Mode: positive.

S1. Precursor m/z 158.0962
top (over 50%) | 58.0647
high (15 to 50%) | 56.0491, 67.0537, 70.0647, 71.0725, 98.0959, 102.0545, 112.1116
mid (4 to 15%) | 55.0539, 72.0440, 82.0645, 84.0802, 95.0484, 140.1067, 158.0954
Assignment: Tentative composition C11H12N+. RT 7.1 min.
Fragment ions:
  55.0539: C4H7+
  56.0491: C3H6N+
  58.0647: C3H8N+
  67.0537: C5H7+ (C6H5N lost)
  70.0647: C4H8N+ (C7H4 lost)
  82.0645: C5H8N+ (C6H4 lost)
  158.0954: C11H12N+ (precursor)

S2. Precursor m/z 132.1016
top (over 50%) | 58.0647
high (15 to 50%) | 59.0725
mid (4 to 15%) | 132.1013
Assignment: Composition C6H14NO2+; not identified further. Class: Carboxylic acids and derivatives. RT 7.5 min.
Fragment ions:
  58.0647: C3H8N+ (C3H6O2 lost)
  132.1013: C6H14NO2+ (precursor)
Ranked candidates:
  (2-methoxy-2-oxoethyl)-trimethylazanium, COC(=O)C[N+](C)(C)C as [M]+, p=7%
  Alanine betaine, CC(C(=O)[O-])[N+](C)(C)C as [M]+, p=5%
  none of these, p=88%

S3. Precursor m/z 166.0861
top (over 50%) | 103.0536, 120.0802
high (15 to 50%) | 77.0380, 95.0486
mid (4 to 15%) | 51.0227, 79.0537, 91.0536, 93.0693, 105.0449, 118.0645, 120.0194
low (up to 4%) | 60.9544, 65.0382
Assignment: C9H11NO2, seen as [M+H]+. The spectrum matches Phenylalanine, NC(Cc1ccccc1)C(=O)O (MSI level 2). Stereochemistry is not determined. RT 7.6 min.
Fragment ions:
  79.0537: C6H7+ from *c1ccccc1
  91.0536: C7H7+ benzyl/tropylium
  93.0693: C7H9+ from *Cc1ccccc1
  95.0486: C6H7O+ (C3H5NO lost)
  103.0536: C8H7+ (CH5NO2 lost)
  118.0645: C8H8N+ (CH4O2 lost)
  120.0802: C8H10N+ phenylalanine immonium

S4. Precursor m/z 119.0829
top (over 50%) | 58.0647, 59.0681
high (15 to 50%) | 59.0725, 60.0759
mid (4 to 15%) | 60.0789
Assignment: Unassigned. RT 7.6 min.

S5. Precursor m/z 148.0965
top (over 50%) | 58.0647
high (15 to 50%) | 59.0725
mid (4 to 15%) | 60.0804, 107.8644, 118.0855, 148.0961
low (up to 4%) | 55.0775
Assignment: Composition C6H14NO3+; not identified further. RT 8.7 min.
Fragment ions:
  58.0647: C3H8N+ (C3H6O3 lost)
  60.0804: C3H10N+ (C3H4O3 lost)
  118.0855: C5H12NO2+ (CH2O lost)
  148.0961: C6H14NO3+ (precursor)
Ranked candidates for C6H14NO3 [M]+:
  Serine betaine, C[N+](C)(C)C(CO)C(=O)O, p=17%
  C[N+](C)(C)CC(=O)OCO (in silico), p=4%
  none of these, p=79%

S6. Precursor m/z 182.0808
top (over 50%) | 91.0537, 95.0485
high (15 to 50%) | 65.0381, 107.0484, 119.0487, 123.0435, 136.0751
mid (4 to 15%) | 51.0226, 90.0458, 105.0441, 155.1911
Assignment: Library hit: Tyrosine; C9H11NO3; [M+H]+; NC(Cc1ccc(O)cc1)C(=O)O. RT 11.0 min.
Fragment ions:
  51.0226: C4H3+
  65.0381: C5H5+
  91.0537: C7H7+ benzyl/tropylium
  95.0485: C6H7O+ from *c1ccc(O)cc1
  107.0484: C7H7O+ hydroxybenzyl
  119.0487: C8H7O+ (CH5NO2 lost)
  123.0435: C7H7O2+ (C2H5NO lost)
  136.0751: C8H10NO+ tyrosine immonium

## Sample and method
Instrument: Orbitrap ID-X
Sample metadata: method: MS2 acquisition, positive mode, Orbitrap ID-X; run type: pooled QC
Dataset: Cold Spring Harbor metabolomics course Fecal,cecal,embryo mouse data
Tags: fecal, cecum, embyo, mouse
